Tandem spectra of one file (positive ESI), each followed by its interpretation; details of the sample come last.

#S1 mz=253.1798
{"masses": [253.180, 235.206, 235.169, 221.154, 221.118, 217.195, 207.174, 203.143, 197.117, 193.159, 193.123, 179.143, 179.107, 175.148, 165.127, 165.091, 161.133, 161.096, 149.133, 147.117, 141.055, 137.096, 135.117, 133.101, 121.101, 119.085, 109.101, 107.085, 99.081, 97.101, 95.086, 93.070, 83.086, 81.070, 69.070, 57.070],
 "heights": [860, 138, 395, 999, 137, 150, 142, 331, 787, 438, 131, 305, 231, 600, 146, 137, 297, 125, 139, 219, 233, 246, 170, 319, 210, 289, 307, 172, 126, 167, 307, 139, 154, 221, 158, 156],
 "annotation": ["C15H25O3+ precursor", "", "C15H23O2+ loss of H2O", "C14H21O2+ loss of CH4O", "", "", "", "C14H19O+ loss of CH6O2", "C11H17O3+ loss of C4H8", "C13H21O+ loss of C2H4O2", "C12H17O2+ loss of C3H8O", "C12H19O+ loss of C3H6O2", "C11H15O2+ loss of C4H10O", "C13H19+ loss of C2H6O3", "C11H17O+ loss of C4H8O2", "C10H13O2+ loss of C5H12O", "C12H17+ loss of C3H8O3", "", "C11H17+", "C11H15+", "", "C9H13O+", "C10H15+", "C10H13+", "C9H13+", "C9H11+", "C8H13+", "C8H11+", "", "C7H13+", "C7H11+", "C7H9+", "C6H11+", "C6H9+", "C5H9+", "C4H9+"]}
Result: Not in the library, but it fragments like Methyl jasmonate (CCC=CCC1C(=O)CCC1CC(=O)OC) offset by +28.0313 = +C2H4. Ion C15H25O3+, neutral C15H24O3. The link is tentative. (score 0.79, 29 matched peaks). Elutes at 20.0 min.

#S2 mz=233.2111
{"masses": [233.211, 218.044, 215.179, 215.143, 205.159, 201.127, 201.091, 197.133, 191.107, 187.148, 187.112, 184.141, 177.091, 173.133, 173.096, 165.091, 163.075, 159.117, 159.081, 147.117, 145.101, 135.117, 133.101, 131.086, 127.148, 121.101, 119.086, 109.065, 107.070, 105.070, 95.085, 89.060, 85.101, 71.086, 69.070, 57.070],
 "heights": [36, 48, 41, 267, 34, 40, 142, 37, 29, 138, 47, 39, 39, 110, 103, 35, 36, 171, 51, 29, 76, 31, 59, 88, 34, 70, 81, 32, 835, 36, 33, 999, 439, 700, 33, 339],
 "annotation": ["C13H29O3+ precursor", "", "", "", "", "", "", "", "", "", "", "", "", "", "", "", "", "", "", "", "", "", "", "", "", "C9H13+", "", "", "C4H11O3+", "", "", "", "C6H13+", "C5H11+", "", "C4H9+"]}
Result: Likely formula C13H28O3 ([M+H]+, ion C13H29O3+). Likely class: Organooxygen compounds. Elutes at 20.0 min.
Possible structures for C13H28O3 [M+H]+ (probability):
2-(2-nonoxyethoxy)ethanol, CCCCCCCCCOCCOCCO 0.33
2-[2-(7-methyloctoxy)ethoxy]ethanol, CC(C)CCCCCCOCCOCCO 0.03
something else 0.64

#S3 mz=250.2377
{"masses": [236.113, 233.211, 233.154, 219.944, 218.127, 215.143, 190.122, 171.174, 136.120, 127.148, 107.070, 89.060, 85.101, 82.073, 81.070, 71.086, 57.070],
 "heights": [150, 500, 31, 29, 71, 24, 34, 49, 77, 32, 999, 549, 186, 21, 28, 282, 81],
 "annotation": ["", "C13H29O3+ loss of NH3", "", "", "", "", "", "C11H23O+ loss of C2H9NO2", "", "", "C4H11O3+", "", "C6H13+", "", "", "C5H11+", "C4H9+"]}
Result: Likely formula C13H28O3 ([M+NH4]+, ion C13H32NO3+). Likely class: Organooxygen compounds. Elutes at 20.0 min.
Possible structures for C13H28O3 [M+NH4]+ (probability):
2-(2-nonoxyethoxy)ethanol, CCCCCCCCCOCCOCCO 0.41
2-[2-(7-methyloctoxy)ethoxy]ethanol, CC(C)CCCCCCOCCOCCO 0.09
2-[2-(6-methyloctoxy)ethoxy]ethanol, CCC(C)CCCCCOCCOCCO 0.04
something else 0.46

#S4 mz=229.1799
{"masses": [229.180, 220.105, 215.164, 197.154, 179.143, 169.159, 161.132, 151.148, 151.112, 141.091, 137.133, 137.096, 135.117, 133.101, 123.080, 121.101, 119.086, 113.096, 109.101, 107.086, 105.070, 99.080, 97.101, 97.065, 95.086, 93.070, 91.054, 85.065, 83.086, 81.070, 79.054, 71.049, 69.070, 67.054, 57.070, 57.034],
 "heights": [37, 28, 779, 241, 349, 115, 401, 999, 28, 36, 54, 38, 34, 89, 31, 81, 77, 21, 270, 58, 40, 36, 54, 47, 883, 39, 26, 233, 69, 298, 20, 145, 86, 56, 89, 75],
 "annotation": ["C13H25O3+ precursor", "", "", "C12H21O2+ loss of CH4O", "C12H19O+ loss of CH6O2", "C11H21O+ loss of C2H4O2", "C12H17+ loss of CH8O3", "C11H19+ loss of C2H6O3", "C10H15O+ loss of C3H10O2", "C8H13O2+ loss of C5H12O", "C10H17+ loss of C3H8O3", "", "C10H15+ loss of C3H10O3", "C10H13+ loss of C3H12O3", "C8H11O+", "C9H13+", "C9H11+", "C7H13O+", "C8H13+", "C8H11+", "C8H9+", "C6H11O+", "C7H13+", "C6H9O+", "C7H11+", "C7H9+", "C7H7+", "C5H9O+", "C6H11+", "C6H9+", "C6H7+", "C4H7O+", "C5H9+", "C5H7+", "C4H9+", ""]}
Result: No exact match. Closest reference: FA 12:1;O ([M+H]+ 215.1642), shifted by +14.0157 (+CH2). So [M+H]+ of C13H24O3. The scaffold is a hypothesis. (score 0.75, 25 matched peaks). Elutes at 20.1 min.

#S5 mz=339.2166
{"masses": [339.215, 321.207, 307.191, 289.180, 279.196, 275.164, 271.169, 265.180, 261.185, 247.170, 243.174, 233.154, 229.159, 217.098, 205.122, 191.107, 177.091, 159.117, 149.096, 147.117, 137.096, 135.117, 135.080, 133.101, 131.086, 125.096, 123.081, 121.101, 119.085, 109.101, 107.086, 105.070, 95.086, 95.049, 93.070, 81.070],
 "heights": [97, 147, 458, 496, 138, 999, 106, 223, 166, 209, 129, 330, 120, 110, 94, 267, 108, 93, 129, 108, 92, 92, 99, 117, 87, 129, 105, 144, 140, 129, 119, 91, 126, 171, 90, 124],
 "annotation": ["C19H31O5+ precursor", "C19H29O4+ loss of H2O", "C18H27O4+ loss of CH4O", "C18H25O3+ loss of CH6O2", "C17H27O3+ loss of C2H4O2", "C17H23O3+ loss of C2H8O2", "C18H23O2+ loss of CH8O3", "C16H25O3+ loss of C3H6O2", "C17H25O2+ loss of C2H6O3", "C16H23O2+ loss of C3H8O3", "C17H23O+ loss of C2H8O4", "C15H21O2+", "C16H21O+", "", "C13H17O2+", "C12H15O2+", "C11H13O2+", "C12H15+", "C10H13O+", "C11H15+", "C9H13O+", "C10H15+", "C9H11O+", "C10H13+", "C10H11+", "C8H13O+", "C8H11O+", "C9H13+", "C9H11+", "C8H13+", "C8H11+", "C8H9+", "C7H11+", "C6H7O+", "C7H9+", "C6H9+"]}
Result: Composition C19H31O5+; not identified further. Elutes at 20.1 min.

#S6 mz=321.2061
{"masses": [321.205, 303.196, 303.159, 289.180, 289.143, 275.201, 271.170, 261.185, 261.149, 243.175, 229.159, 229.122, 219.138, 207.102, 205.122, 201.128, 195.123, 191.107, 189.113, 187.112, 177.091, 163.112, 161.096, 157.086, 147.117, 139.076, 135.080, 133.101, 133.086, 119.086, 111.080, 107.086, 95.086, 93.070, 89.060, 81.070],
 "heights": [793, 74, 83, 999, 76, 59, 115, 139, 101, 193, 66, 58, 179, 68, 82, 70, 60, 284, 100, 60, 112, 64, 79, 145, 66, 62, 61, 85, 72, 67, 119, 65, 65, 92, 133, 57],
 "annotation": ["C19H29O4+ precursor", "C19H27O3+ loss of H2O", "", "C18H25O3+ loss of CH4O", "", "C18H27O2+ loss of CH2O2", "C18H23O2+ loss of CH6O2", "C17H25O2+ loss of C2H4O2", "C16H21O3+ loss of C3H8O", "C17H23O+ loss of C2H6O3", "C16H21O+ loss of C3H8O3", "", "C14H19O2+", "C12H15O3+", "C13H17O2+", "C14H17O+", "", "C12H15O2+", "C9H17O4+", "C13H15O+", "C11H13O2+", "C11H15O+", "C11H13O+", "C8H13O3+", "C11H15+", "C8H11O2+", "C9H11O+", "C10H13+", "", "C9H11+", "C7H11O+", "C8H11+", "C7H11+", "C7H9+", "", "C6H9+"]}
Result: Composition C19H29O4+; not identified further. Elutes at 20.1 min.

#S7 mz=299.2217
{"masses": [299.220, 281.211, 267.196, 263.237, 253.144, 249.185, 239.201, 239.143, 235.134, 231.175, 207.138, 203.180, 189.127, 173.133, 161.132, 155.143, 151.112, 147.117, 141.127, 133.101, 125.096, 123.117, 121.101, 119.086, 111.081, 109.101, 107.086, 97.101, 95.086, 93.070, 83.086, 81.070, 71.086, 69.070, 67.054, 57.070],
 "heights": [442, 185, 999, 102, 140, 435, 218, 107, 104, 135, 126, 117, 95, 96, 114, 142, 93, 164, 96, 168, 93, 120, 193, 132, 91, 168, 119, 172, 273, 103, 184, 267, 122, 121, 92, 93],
 "annotation": ["C17H31O4+ precursor", "C17H29O3+ loss of H2O", "C16H27O3+ loss of CH4O", "", "", "C16H25O2+ loss of CH6O2", "C15H27O2+ loss of C2H4O2", "", "", "C16H23O+ loss of CH8O3", "", "C15H23+ loss of C2H8O4", "", "", "C12H17+", "C10H19O+", "C10H15O+", "C11H15+", "C9H17O+", "C10H13+", "C8H13O+", "C9H15+", "C9H13+", "C9H11+", "C7H11O+", "C8H13+", "C8H11+", "C7H13+", "C7H11+", "C7H9+", "C6H11+", "C6H9+", "C5H11+", "C5H9+", "C5H7+", "C4H9+"]}
Result: Composition C17H31O4+; not identified further. Elutes at 20.1 min.

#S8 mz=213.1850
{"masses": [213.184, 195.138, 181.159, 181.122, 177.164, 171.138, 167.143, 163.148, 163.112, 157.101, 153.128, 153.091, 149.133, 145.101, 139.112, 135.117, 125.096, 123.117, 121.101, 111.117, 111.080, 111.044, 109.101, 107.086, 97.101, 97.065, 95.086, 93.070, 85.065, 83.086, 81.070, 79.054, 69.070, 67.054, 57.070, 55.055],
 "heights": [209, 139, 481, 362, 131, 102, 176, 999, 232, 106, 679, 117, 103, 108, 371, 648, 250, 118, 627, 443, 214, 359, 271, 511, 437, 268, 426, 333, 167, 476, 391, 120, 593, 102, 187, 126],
 "annotation": ["C13H25O2+ precursor", "", "C12H21O+ loss of CH4O", "", "C13H21+ loss of 2 H2O", "C10H19O2+ loss of C3H6", "C11H19O+ loss of C2H6O", "C12H19+ loss of CH6O2", "", "", "C10H17O+ loss of C3H8O", "", "C11H17+ loss of C2H8O2", "", "C9H15O+ loss of C4H10O", "C10H15+ loss of C3H10O2", "C8H13O+ loss of C5H12O", "C9H15+ loss of C4H10O2", "", "C8H15+", "C7H11O+", "", "C8H13+", "C8H11+", "C7H13+", "C6H9O+", "C7H11+", "C7H9+", "C5H9O+", "C6H11+", "C6H9+", "C6H7+", "C5H9+", "C5H7+", "C4H9+", "C4H7+"]}
Result: Likely formula C13H24O2 ([M+H]+, ion C13H25O2+). Elutes at 20.1 min.

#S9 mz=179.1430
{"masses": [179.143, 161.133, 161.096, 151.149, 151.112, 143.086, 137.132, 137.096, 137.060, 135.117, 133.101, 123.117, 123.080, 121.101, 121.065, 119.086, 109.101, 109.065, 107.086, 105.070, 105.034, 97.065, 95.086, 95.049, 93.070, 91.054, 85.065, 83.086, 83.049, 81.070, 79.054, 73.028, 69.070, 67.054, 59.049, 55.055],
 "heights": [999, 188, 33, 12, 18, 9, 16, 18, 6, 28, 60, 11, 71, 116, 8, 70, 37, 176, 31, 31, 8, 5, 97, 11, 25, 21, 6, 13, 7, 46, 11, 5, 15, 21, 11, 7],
 "annotation": ["C12H19O+ precursor", "C12H17+ loss of H2O", "", "C11H19+ loss of CO", "C10H15O+ loss of C2H4", "", "C10H17+ loss of C2H2O", "C9H13O+ loss of C3H6", "", "C10H15+ loss of C2H4O", "C10H13+ loss of C2H6O", "C9H15+ loss of C3H4O", "C8H11O+ loss of C4H8", "C9H13+ loss of C3H6O", "C8H9O+ loss of C4H10", "C9H11+ loss of C3H8O", "C8H13+ loss of C4H6O", "C7H9O+ loss of C5H10", "C8H11+ loss of C4H8O", "C8H9+ loss of C4H10O", "", "", "C7H11+ loss of C5H8O", "C6H7O+ loss of C6H12", "C7H9+ loss of C5H10O", "C7H7+ loss of C5H12O", "", "C6H11+ loss of C6H8O", "", "C6H9+ loss of C6H10O", "C6H7+", "", "C5H9+", "C5H7+", "C3H7O+", ""]}
Result: Composition C12H19O+; not identified further. Elutes at 20.1 min.

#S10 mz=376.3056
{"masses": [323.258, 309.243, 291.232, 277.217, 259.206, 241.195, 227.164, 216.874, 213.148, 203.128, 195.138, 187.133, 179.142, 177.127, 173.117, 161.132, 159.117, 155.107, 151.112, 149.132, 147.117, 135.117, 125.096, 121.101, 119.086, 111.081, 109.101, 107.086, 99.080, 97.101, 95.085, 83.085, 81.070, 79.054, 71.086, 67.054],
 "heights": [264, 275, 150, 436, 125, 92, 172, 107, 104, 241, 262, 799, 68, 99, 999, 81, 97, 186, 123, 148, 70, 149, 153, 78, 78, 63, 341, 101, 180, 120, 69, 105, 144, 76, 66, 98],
 "annotation": ["C20H35O3+ loss of 2 H2O + NH3", "C19H33O3+ loss of CH9NO2", "C19H31O2+ loss of CH11NO3", "C18H29O2+ loss of C2H13NO3", "C18H27O+", "", "", "", "", "C10H19O4+", "C12H19O2+", "C10H19O3+", "C12H19O+", "C12H17O+", "C9H17O3+", "C12H17+", "C12H15+", "C9H15O2+", "C10H15O+", "C11H17+", "C11H15+", "C10H15+", "C8H13O+", "C9H13+", "C9H11+", "C7H11O+", "C8H13+", "C8H11+", "C6H11O+", "C7H13+", "C7H11+", "C6H11+", "C6H9+", "C6H7+", "C5H11+", "C5H7+"]}
Result: Likely formula C20H38O5 ([M+NH4]+, ion C20H42NO5+). Likely class: Fatty Acyls. Elutes at 20.1 min.

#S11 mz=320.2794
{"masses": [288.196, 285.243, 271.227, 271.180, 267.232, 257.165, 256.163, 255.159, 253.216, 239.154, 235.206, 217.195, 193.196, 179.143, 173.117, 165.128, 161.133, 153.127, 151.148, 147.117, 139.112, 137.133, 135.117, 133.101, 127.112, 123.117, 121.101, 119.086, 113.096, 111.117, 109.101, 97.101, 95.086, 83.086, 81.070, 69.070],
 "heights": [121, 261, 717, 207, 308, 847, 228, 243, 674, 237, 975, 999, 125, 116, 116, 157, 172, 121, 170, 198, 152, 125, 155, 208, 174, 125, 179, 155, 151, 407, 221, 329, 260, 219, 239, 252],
 "annotation": ["", "C17H33O3+ loss of H2O + NH3", "C16H31O3+ loss of CH7NO", "", "C17H31O2+ loss of 2 H2O + NH3", "", "", "", "C16H29O2+ loss of CH9NO2", "", "C16H27O+ loss of CH11NO3", "C16H25+", "C14H25+", "", "C9H17O3+", "C11H17O+", "C12H17+", "C10H17O+", "C11H19+", "C11H15+", "C9H15O+", "C10H17+", "C10H15+", "C10H13+", "C8H15O+", "C9H15+", "C9H13+", "C9H11+", "C7H13O+", "C8H15+", "C8H13+", "C7H13+", "C7H11+", "C6H11+", "C6H9+", "C5H9+"]}
Result: Likely formula C17H34O4 ([M+NH4]+, ion C17H38NO4+). Elutes at 20.1 min.

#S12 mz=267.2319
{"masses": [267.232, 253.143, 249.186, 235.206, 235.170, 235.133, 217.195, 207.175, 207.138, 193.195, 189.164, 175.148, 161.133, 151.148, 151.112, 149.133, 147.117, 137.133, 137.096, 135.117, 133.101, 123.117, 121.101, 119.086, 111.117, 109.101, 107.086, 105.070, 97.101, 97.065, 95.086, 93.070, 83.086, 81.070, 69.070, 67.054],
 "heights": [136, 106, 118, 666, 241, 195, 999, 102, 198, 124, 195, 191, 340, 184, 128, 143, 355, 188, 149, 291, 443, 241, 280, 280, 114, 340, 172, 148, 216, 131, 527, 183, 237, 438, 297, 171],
 "annotation": ["C17H31O2+ precursor", "", "", "C16H27O+ loss of CH4O", "", "", "C16H25+ loss of CH6O2", "C14H23O+ loss of C3H8O", "", "C14H25+ loss of C3H6O2", "C14H21+ loss of C3H10O2", "", "", "C11H19+", "C10H15O+", "C11H17+", "", "C10H17+", "C9H13O+", "C10H15+", "C10H13+", "C9H15+", "C9H13+", "C9H11+", "C8H15+", "C8H13+", "C8H11+", "C8H9+", "C7H13+", "C6H9O+", "C7H11+", "C7H9+", "C6H11+", "C6H9+", "C5H9+", "C5H7+"]}
Result: Composition C17H31O2+; not identified further. Possibly an in-source product of S11. Elutes at 20.2 min.

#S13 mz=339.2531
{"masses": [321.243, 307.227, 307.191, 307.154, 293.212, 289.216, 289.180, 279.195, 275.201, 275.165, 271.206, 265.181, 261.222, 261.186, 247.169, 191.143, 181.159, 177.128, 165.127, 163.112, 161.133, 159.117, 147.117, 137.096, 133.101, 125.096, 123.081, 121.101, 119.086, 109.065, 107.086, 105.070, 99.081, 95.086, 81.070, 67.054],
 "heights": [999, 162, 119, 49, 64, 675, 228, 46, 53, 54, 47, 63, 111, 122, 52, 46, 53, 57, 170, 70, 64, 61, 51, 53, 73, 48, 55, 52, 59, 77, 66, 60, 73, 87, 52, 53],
 "annotation": ["C20H33O3+ loss of H2O", "C19H31O3+ loss of CH4O", "", "", "C18H29O3+ loss of C2H6O", "C19H29O2+ loss of CH6O2", "", "C17H27O3+ loss of C3H8O", "C18H27O2+ loss of C2H8O2", "", "C19H27O+ loss of CH8O3", "C16H25O3+ loss of C4H10O", "C18H29O+ loss of C2H6O3", "C17H25O2+ loss of C3H10O2", "", "C13H19O+", "C12H21O+", "C12H17O+", "C11H17O+", "C11H15O+", "C12H17+", "C12H15+", "C11H15+", "C9H13O+", "C10H13+", "C8H13O+", "C8H11O+", "C9H13+", "C9H11+", "C7H9O+", "C8H11+", "C8H9+", "C6H11O+", "C7H11+", "C6H9+", "C5H7+"]}
Result: Likely formula C20H34O4 ([M+H]+, ion C20H35O4+). Elutes at 20.2 min.

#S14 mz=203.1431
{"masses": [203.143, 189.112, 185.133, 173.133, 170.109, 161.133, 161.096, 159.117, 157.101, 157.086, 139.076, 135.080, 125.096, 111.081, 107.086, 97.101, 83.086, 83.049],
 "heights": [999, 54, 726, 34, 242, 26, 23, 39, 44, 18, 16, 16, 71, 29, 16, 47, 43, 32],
 "annotation": ["C14H19O+ precursor", "", "C14H17+ loss of H2O", "C13H17+ loss of CH2O", "C13H14+•", "", "", "C12H15+ loss of C2H4O", "C12H13+ loss of C2H6O", "", "", "", "C8H13O+ loss of C6H6", "C7H11O+ loss of C7H8", "", "C7H13+", "C6H11+", "C5H7O+"]}
Result: Composition C14H19O+; not identified further. Elutes at 20.2 min.

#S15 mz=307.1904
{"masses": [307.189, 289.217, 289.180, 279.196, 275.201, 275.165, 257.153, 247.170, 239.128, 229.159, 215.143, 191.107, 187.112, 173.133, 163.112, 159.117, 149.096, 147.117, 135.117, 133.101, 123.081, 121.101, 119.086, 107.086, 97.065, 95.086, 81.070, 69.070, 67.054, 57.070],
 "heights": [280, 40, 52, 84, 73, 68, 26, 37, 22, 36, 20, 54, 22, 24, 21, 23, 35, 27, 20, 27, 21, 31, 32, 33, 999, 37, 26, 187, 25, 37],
 "annotation": ["C18H27O4+ precursor", "", "C18H25O3+ loss of H2O", "C17H27O3+ loss of CO", "", "C17H23O3+ loss of CH4O", "", "", "", "", "", "C12H15O2+", "", "", "", "", "", "", "", "", "", "", "", "", "C6H9O+", "", "", "C5H9+", "", ""]}
Result: Composition C18H27O4+; not identified further. Elutes at 20.2 min.

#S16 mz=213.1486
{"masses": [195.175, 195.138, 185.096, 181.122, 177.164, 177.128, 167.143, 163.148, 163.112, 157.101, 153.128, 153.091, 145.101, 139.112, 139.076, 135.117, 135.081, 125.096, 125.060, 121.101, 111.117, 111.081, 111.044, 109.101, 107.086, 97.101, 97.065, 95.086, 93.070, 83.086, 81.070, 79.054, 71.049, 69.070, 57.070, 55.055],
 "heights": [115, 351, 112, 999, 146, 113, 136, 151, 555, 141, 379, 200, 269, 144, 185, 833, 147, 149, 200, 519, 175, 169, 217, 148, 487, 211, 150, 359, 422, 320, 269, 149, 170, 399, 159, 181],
 "annotation": ["", "C12H19O2+ loss of H2O", "", "C11H17O2+ loss of CH4O", "", "C12H17O+ loss of 2 H2O", "", "", "C11H15O+ loss of CH6O2", "", "C10H17O+ loss of C2H4O2", "C9H13O2+ loss of C3H8O", "", "C9H15O+ loss of C3H6O2", "C8H11O2+ loss of C4H10O", "C10H15+ loss of C2H6O3", "", "", "C7H9O2+ loss of C5H12O", "C9H13+ loss of C3H8O3", "C8H15+", "C7H11O+", "", "C8H13+", "C8H11+", "C7H13+", "C6H9O+", "C7H11+", "C7H9+", "C6H11+", "C6H9+", "C6H7+", "C4H7O+", "C5H9+", "C4H9+", "C4H7+"]}
Result: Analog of Methyl jasmonate (CCC=CCC1C(=O)CCC1CC(=O)OC); mass difference -12.0000, -C. Ion C12H21O3+, neutral C12H20O3. The scaffold is a hypothesis. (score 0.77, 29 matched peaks). Elutes at 20.2 min.

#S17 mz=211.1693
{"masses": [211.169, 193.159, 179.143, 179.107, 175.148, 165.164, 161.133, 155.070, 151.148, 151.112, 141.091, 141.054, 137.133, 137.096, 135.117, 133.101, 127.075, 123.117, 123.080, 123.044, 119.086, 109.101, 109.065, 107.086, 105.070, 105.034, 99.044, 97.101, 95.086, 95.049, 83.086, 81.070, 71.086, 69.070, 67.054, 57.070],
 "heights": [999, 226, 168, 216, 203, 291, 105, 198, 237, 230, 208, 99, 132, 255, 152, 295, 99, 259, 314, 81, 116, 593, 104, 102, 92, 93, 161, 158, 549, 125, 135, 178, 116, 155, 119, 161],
 "annotation": ["C13H23O2+ precursor", "C13H21O+ loss of H2O", "C12H19O+ loss of CH4O", "", "C13H19+ loss of 2 H2O", "C12H21+ loss of CH2O2", "C12H17+ loss of CH6O2", "", "C11H19+ loss of C2H4O2", "C10H15O+ loss of C3H8O", "C8H13O2+ loss of C5H10", "", "C10H17+ loss of C3H6O2", "C9H13O+ loss of C4H10O", "C10H15+ loss of C3H8O2", "C10H13+ loss of C3H10O2", "C7H11O2+ loss of C6H12", "C9H15+ loss of C4H8O2", "C8H11O+ loss of C5H12O", "", "", "C8H13+", "C7H9O+", "C8H11+", "C8H9+", "", "C5H7O2+", "C7H13+", "C7H11+", "C6H7O+", "C6H11+", "C6H9+", "C5H11+", "C5H9+", "C5H7+", "C4H9+"]}
Result: Composition C13H23O2+; not identified further. Elutes at 20.2 min.

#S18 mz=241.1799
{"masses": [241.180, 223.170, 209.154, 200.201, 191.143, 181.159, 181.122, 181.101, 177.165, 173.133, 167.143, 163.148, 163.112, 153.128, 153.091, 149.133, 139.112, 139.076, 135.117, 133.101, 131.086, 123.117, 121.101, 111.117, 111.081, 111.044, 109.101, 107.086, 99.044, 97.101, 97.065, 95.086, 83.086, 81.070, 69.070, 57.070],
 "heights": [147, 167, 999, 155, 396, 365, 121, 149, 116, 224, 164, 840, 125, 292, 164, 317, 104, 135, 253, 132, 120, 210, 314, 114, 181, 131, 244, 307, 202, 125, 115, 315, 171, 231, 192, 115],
 "annotation": ["C14H25O3+ precursor", "C14H23O2+ loss of H2O", "C13H21O2+ loss of CH4O", "", "C13H19O+ loss of CH6O2", "C12H21O+ loss of C2H4O2", "C11H17O2+ loss of C3H8O", "", "C13H21+ loss of CH2O2 + H2O", "C13H17+ loss of CH8O3", "C11H19O+ loss of C3H6O2", "C12H19+ loss of C2H6O3", "C11H15O+ loss of C3H10O2", "C10H17O+ loss of C4H8O2", "C9H13O2+ loss of C5H12O", "C11H17+ loss of C3H8O3", "C9H15O+", "C8H11O2+", "C10H15+", "", "C10H11+", "C9H15+", "C9H13+", "C8H15+", "C7H11O+", "C6H7O2+", "C8H13+", "C8H11+", "C5H7O2+", "C7H13+", "C6H9O+", "C7H11+", "C6H11+", "C6H9+", "C5H9+", "C4H9+"]}
Result: Likely formula C14H24O3 ([M+H]+, ion C14H25O3+). Elutes at 20.4 min.

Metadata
Source given for the study: environmental samples
Preparation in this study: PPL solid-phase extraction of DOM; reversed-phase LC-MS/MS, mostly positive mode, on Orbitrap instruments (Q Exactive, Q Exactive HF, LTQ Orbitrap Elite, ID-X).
This injection: material: algae extract 45% in marine DOM; extract: PPL solid-phase extraction; method: laboratory 24
Data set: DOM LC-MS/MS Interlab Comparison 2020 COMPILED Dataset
